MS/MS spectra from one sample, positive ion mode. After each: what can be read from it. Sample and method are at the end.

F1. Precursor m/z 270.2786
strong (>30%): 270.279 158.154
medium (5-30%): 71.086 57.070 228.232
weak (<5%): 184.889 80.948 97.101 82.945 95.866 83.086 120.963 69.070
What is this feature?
Ion C17H36NO+, likely [M+H]+ of C17H35NO; structure open. Elutes at 464 s.
Peak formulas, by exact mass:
57.070: C4H9+
71.086: C5H11+
83.086: C6H11+
97.101: C7H13+
158.154: C9H20NO+
228.232: C14H30NO+
270.279: C17H36NO+ precursor
Possible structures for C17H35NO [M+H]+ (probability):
N,N-bis(2-ethylhexyl)formamide, CCCCC(CC)CN(C=O)CC(CC)CCCC, p=0.28
N,N-dioctylformamide, CCCCCCCCN(C=O)CCCCCCCC, p=0.06
N-octylnonanamide, CCCCCCCCNC(=O)CCCCCCCC, p=0.04
not listed, p=0.62

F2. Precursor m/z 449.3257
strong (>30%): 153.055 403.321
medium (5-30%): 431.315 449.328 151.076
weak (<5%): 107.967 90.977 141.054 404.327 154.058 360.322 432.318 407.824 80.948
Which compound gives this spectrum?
Ion formula C27H45O5+; adduct and structure open. Elutes at 449 s.
Peak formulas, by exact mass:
151.076: C9H11O2+
153.055: C8H9O3+
403.321: C26H43O3+
431.315: C27H43O4+
449.328: C27H45O5+ precursor

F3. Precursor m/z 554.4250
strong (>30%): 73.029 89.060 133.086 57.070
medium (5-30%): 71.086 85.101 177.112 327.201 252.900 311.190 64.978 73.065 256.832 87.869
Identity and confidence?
Ion C28H60NO9+, likely [M+NH4]+ of C28H56O9; structure open. Elutes at 473 s.
Peak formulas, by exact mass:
57.070: C4H9+
71.086: C5H11+
73.029: C3H5O2+
73.065: C4H9O+
85.101: C6H13+
89.060: C4H9O2+
133.086: C6H13O3+
177.112: C8H17O4+
327.201: C14H31O8+
Possible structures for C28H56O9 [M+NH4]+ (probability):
CCCCCCCCCCCCCC(=O)OCCOCCOCCOCCOCCOCCOCCO, p=0.25
not listed, p=0.75

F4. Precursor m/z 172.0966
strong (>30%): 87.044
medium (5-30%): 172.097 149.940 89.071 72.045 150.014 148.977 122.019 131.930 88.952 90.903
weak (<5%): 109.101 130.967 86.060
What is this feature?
Ion formula C8H14NO3+; adduct and structure open. Elutes at 429 s.
Peak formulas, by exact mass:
72.045: C3H6NO+
86.060: C4H8NO+
87.044: C4H7O2+
172.097: C8H14NO3+ precursor

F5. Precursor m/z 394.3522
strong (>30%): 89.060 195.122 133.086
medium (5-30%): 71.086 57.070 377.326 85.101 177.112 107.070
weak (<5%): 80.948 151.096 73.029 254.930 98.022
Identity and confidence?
Ion C21H48NO5+, likely [M+NH4]+ of C21H44O5; structure open. Likely class: Organooxygen compounds. Elutes at 447 s.
Peak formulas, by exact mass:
57.070: C4H9+
71.086: C5H11+
85.101: C6H13+
107.070: C4H11O3+
151.096: C6H15O4+
195.122: C8H19O5+
377.326: C21H45O5+
Possible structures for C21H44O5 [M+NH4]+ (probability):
2-[2-[2-(2-tridecoxyethoxy)ethoxy]ethoxy]ethanol, CCCCCCCCCCCCCOCCOCCOCCOCCO, p=0.30
2-[2-[2-[2-(11-methyldodecoxy)ethoxy]ethoxy]ethoxy]ethanol, CC(C)CCCCCCCCCCOCCOCCOCCOCCO, p=0.05
not listed, p=0.65

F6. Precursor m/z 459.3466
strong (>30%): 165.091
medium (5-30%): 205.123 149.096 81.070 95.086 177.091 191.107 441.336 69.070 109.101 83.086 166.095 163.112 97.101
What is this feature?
Ion formula C29H47O4+; adduct and structure open. Likely class: Prenol lipids. Elutes at 465 s.
Peak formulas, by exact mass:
69.070: C5H9+
81.070: C6H9+
83.086: C6H11+
95.086: C7H11+
97.101: C7H13+
109.101: C8H13+
149.096: C10H13O+
163.112: C11H15O+
165.091: C10H13O2+
177.091: C11H13O2+
191.107: C12H15O2+
205.123: C13H17O2+
441.336: C29H45O3+

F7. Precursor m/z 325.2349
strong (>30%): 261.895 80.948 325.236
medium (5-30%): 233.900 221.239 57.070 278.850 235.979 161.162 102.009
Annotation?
Not annotated. Elutes at 470 s.

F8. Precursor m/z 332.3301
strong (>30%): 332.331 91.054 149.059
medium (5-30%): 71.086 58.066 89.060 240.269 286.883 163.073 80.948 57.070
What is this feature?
[M]+ of C23H42N: Benzyl-dimethyl-tetradecylammonium, CCCCCCCCCCCCCC[N+](C)(C)Cc1ccccc1, or an isomer much like it. Likely class: Benzene and substituted derivatives. Elutes at 443 s.
Peak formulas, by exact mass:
57.070: C4H9+
58.066: C3H8N+
71.086: C5H11+
91.054: C7H7+
240.269: C16H34N+
332.331: C23H42N+ precursor
Possible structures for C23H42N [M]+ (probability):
Benzyl-dimethyl-tetradecylammonium, CCCCCCCCCCCCCC[N+](C)(C)Cc1ccccc1, p=0.95
not listed, p=0.05

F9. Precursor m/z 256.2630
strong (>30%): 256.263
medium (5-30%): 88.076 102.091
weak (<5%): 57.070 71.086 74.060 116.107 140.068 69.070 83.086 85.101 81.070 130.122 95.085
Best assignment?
C16H33NO, seen as [M+H]+. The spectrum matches Palmitamide, CCCCCCCCCCCCCCCC(N)=O (MSI level 2). Chain, branch and double-bond positions are not determined. Class: Fatty Acyls. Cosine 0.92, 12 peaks. Elutes at 452 s.
Peak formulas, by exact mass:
57.070: C4H9+
69.070: C5H9+
71.086: C5H11+
74.060: C3H8NO+
81.070: C6H9+
83.086: C6H11+
85.101: C6H13+
88.076: C4H10NO+
95.085: C7H11+
102.091: C5H12NO+
116.107: C6H14NO+
130.122: C7H16NO+
256.263: C16H34NO+ precursor

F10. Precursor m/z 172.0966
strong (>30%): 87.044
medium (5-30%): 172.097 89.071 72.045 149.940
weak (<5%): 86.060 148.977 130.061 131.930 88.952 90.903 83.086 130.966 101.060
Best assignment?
Ion formula C8H14NO3+; adduct and structure open. Elutes at 461 s.
Peak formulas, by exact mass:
72.045: C3H6NO+
86.060: C4H8NO+
87.044: C4H7O2+
172.097: C8H14NO3+ precursor

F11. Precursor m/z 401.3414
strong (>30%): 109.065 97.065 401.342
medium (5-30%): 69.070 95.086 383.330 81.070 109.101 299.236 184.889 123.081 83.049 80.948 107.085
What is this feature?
Ion C27H45O2+, likely [M+H]+ of C27H44O2; structure open. Likely class: Steroids and steroid derivatives. Elutes at 473 s.
Peak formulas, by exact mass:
69.070: C5H9+
81.070: C6H9+
83.049: C5H7O+
95.086: C7H11+
97.065: C6H9O+
107.085: C8H11+
109.065: C7H9O+
109.101: C8H13+
123.081: C8H11O+
299.236: C21H31O+
383.330: C27H43O+
401.342: C27H45O2+ precursor
Possible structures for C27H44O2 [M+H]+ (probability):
CC(C)CC(O)CC(C)C1CCC2C3CCC4=CC(=O)CCC4(C)C3CCC12C, p=0.18
3-oxocholest-4-en-26-ol, CC(CO)CCCC(C)C1CCC2C3CCC4=CC(=O)CCC4(C)C3CCC12C, p=0.16
25-Hydroxycholest-4-en-3-one, CC(CCCC(C)(C)O)C1CCC2C3CCC4=CC(=O)CCC4(C)C3CCC12C, p=0.07
CC(C)CCC(O)C(C)C1CCC2C3CCC4=CC(=O)CCC4(C)C3CCC12C, p=0.05
CC(C)C(O)CCC(C)C1CCC2C3CCC4=CC(=O)CCC4(C)C3CCC12C (in silico), p=0.03
not listed, p=0.51

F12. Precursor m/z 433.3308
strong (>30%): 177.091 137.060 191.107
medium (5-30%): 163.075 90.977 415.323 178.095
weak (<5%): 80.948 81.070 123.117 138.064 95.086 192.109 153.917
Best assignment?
Ion formula C27H45O4+; adduct and structure open. Likely class: Prenol lipids. Elutes at 472 s.
Peak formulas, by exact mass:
137.060: C8H9O2+
163.075: C10H11O2+
177.091: C11H13O2+
191.107: C12H15O2+

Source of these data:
Organism or sample type: Mus musculus
MS platform: Q Exactive
Study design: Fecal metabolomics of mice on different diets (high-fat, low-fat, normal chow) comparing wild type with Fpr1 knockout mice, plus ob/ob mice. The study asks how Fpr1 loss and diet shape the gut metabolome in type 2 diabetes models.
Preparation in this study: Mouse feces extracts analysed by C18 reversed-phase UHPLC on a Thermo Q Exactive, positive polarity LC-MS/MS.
Genotype: Fpr1 knockout
Medium: high-fat diet
Material: feces
Project: SEED - Fpr1
Keywords: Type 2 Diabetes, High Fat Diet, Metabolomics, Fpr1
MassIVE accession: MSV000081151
